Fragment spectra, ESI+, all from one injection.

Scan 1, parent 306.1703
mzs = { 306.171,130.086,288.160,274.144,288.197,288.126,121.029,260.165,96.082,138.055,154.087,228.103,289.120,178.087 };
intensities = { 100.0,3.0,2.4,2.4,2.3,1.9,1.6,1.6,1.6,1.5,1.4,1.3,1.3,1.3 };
label = ["C17H24NO4+ precursor","C6H12NO2+","C17H22NO3+ (H2O lost)","C16H20NO3+ (CH4O lost)","","","C7H5O2+","C16H22NO2+ (CH2O2 lost)","C6H10N+","C7H8NO2+","C8H12NO2+","C14H14NO2+ (C3H10O2 lost)","","C10H12NO2+"]
ID: Best ion formula, uncertain: C17H24NO4+. Eluted at 0.7 min.

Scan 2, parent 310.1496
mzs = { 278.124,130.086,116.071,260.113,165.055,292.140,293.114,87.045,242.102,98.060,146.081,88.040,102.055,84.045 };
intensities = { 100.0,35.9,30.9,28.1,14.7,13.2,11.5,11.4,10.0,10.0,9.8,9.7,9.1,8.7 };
label = ["C11H20NO7+ (CH4O lost)","C6H12NO2+","C5H10NO2+","C11H18NO6+ (CH6O2 lost)","C9H9O3+","C12H22NO7+ (H2O lost)","","C4H7O2+","C11H16NO5+ (CH8O3 lost)","C5H8NO+","C6H12NO3+","C3H6NO2+","C4H8NO2+","C4H6NO+"]
ID: Composition C12H24NO8+; not identified further. Likely class: Organooxygen compounds. Eluted at 0.7 min.

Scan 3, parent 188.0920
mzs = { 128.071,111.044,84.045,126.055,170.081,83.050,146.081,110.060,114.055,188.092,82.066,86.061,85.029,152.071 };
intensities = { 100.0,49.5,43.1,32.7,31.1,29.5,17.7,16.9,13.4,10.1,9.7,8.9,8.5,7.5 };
label = ["C6H10NO2+ (C2H4O2 lost)","C6H7O2+ (C2H7NO2 lost)","C4H6NO+","C6H8NO2+ (C2H6O2 lost)","C8H12NO3+ (H2O lost)","C5H7O+","C6H12NO3+ (C2H2O lost)","C6H8NO+ (C2H6O3 lost)","C5H8NO2+ (C3H6O2 lost)","C8H14NO4+ precursor","C5H8N+","C4H8NO+","C4H5O2+","C8H10NO2+ (2 H2O lost)"]
ID: Composition C8H14NO4+; not identified further. Likely class: Organooxygen compounds. Eluted at 0.7 min.

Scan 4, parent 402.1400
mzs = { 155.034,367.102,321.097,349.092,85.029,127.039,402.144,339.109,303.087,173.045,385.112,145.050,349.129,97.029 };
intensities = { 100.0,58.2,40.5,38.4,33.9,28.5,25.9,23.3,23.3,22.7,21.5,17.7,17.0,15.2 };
label = ["C7H7O4+","C17H19O9+ (H2O + NH3 lost)","C16H17O7+ (CH7NO3 lost)","C17H17O8+ (2 H2O + NH3 lost)","C4H5O2+","C6H7O3+","C17H24NO10+ precursor","C16H19O8+ (CH5NO2 lost)","C16H15O6+ (CH9NO4 lost)","C7H9O5+","C17H21O10+ (NH3 lost)","C6H9O4+","","C5H5O2+"]
ID: Likely formula C17H20O10 ([M+NH4]+, ion C17H24NO10+). Eluted at 0.7 min.

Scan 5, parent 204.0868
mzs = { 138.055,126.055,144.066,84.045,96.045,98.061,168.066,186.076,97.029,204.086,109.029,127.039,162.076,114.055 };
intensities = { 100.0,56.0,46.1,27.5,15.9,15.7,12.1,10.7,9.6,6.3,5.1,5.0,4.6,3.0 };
label = ["C7H8NO2+ (CH6O3 lost)","C6H8NO2+ (C2H6O3 lost)","C6H10NO3+ (C2H4O2 lost)","C4H6NO+","C5H6NO+","C5H8NO+","C8H10NO3+ (2 H2O lost)","C8H12NO4+ (H2O lost)","C5H5O2+","C8H14NO5+ precursor","C6H5O2+ (C2H9NO3 lost)","C6H7O3+ (C2H7NO2 lost)","C6H12NO4+ (C2H2O lost)",""]
ID: Composition C8H14NO5+; not identified further. Likely class: Organooxygen compounds. Possibly formed in the source. Eluted at 0.8 min.

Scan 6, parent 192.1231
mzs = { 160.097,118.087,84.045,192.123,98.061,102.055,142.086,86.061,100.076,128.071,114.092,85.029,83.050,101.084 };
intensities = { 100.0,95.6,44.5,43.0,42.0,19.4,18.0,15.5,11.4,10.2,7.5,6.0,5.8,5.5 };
label = ["C7H14NO3+ (CH4O lost)","C5H12NO2+ (C3H6O2 lost)","C4H6NO+","C8H18NO4+ precursor","C5H8NO+ (C3H10O3 lost)","C4H8NO2+ (C4H10O2 lost)","C7H12NO2+ (CH6O2 lost)","C4H8NO+","C5H10NO+ (C3H8O3 lost)","C6H10NO2+ (C2H8O2 lost)","C6H12NO+ (C2H6O3 lost)","C4H5O2+","C5H7O+",""]
ID: Composition C8H18NO4+; not identified further. Likely class: Organooxygen compounds. Eluted at 0.9 min.

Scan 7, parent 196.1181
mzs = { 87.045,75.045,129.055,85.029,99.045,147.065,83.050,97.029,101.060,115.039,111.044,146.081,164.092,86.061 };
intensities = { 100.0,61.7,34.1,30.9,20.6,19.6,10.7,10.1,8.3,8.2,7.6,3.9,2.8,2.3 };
label = ["C4H7O2+","C3H7O2+","C6H9O3+ (CH9NO2 lost)","C4H5O2+","C5H7O2+ (C2H11NO3 lost)","C6H11O4+ (CH7NO lost)","C5H7O+","C5H5O2+ (C2H13NO3 lost)","C5H9O2+ (C2H9NO3 lost)","C5H7O3+ (C2H11NO2 lost)","C6H7O2+ (CH11NO3 lost)","","",""]
ID: Likely formula C7H14O5 ([M+NH4]+, ion C7H18NO5+). Likely class: Organooxygen compounds. Eluted at 0.9 min.
Possible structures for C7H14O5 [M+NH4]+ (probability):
  0.04 2-(dimethoxymethyl)oxolane-3,4-diol, COC(OC)C1OCC(O)C1O
  0.03 5-(hydroxymethyl)-2,4-dimethoxyoxolan-3-ol, COC1OC(CO)C(OC)C1O
  0.03 2-(hydroxymethyl)-4,5-dimethoxyoxolan-3-ol, COC1OC(CO)C(O)C1OC
  0.90 not listed

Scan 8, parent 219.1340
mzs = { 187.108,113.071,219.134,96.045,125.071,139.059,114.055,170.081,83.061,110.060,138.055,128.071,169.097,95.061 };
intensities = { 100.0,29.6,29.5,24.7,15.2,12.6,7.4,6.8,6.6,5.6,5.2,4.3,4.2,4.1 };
label = ["C8H15N2O3+ (CH4O lost)","C5H9N2O+","C9H19N2O4+ precursor","C5H6NO+","C6H9N2O+ (C3H10O3 lost)","","C5H8NO2+","C8H12NO3+ (CH7NO lost)","C4H7N2+","C6H8NO+","C7H8NO2+ (C2H11NO2 lost)","C6H10NO2+ (C3H9NO2 lost)","C8H13N2O2+ (CH6O2 lost)","C5H7N2+"]
ID: Composition C9H19N2O4+; not identified further. Eluted at 0.9 min.

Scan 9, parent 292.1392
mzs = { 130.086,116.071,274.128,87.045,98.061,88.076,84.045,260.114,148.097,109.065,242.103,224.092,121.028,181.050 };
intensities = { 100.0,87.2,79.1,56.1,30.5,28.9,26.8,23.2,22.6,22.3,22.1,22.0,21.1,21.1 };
label = ["C6H12NO2+","C5H10NO2+","C12H20NO6+ (H2O lost)","C4H7O2+","C5H8NO+","C4H10NO+","C4H6NO+","C11H18NO6+ (CH4O lost)","C6H14NO3+","C7H9O+","C11H16NO5+ (CH6O2 lost)","C11H14NO4+ (CH8O3 lost)","C7H5O2+","C9H9O4+"]
ID: Composition C12H22NO7+; not identified further. Eluted at 0.9 min.

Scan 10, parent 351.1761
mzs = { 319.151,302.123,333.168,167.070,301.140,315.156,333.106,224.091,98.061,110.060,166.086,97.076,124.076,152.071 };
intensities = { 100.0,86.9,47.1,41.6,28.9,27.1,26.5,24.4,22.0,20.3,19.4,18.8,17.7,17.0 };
label = ["C13H23N2O7+ (CH4O lost)","C13H20NO7+ (CH7NO lost)","","C9H11O3+","C13H21N2O6+ (CH6O2 lost)","C14H23N2O6+ (2 H2O lost)","","C11H14NO4+","C5H8NO+","C6H8NO+","C9H12NO2+","C5H9N2+","C7H10NO+","C8H10NO2+"]
ID: Likely formula C14H26N2O8 ([M+H]+, ion C14H27N2O8+). Likely class: Organooxygen compounds. Eluted at 0.9 min.

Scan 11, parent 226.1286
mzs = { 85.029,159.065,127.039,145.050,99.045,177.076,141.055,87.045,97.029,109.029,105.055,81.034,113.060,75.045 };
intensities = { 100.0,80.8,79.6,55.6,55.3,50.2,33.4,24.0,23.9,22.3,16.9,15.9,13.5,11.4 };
label = ["C4H5O2+","C7H11O4+ (CH9NO2 lost)","C6H7O3+ (C2H13NO3 lost)","C6H9O4+ (C2H11NO2 lost)","C5H7O2+","C7H13O5+ (CH7NO lost)","C7H9O3+ (CH11NO3 lost)","C4H7O2+","C5H5O2+","C6H5O2+","C4H9O3+","C5H5O+","C6H9O2+","C3H7O2+"]
ID: Likely formula C8H16O6 ([M+NH4]+, ion C8H20NO6+). Likely class: Organooxygen compounds. Eluted at 0.9 min.

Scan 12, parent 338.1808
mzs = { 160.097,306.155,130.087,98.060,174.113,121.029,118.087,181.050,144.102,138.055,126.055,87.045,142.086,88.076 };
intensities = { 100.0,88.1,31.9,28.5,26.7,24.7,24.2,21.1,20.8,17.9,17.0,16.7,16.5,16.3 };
label = ["C7H14NO3+","C13H24NO7+ (CH4O lost)","C6H12NO2+","C5H8NO+","C8H16NO3+","C7H5O2+","C5H12NO2+","C9H9O4+","C7H14NO2+","C7H8NO2+","C6H8NO2+","C4H7O2+","C7H12NO2+","C4H10NO+"]
ID: Composition C14H28NO8+; not identified further. Likely class: Organooxygen compounds. Eluted at 1.0 min.

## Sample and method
Source given for the study: environmental samples
MS platform: Q Exactive
Study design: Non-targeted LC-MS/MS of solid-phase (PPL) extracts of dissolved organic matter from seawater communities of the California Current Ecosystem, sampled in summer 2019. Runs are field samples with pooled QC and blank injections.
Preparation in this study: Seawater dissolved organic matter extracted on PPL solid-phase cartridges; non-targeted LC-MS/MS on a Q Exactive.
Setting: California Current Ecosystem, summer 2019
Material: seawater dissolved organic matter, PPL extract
Extract: PPL solid-phase extraction
Study: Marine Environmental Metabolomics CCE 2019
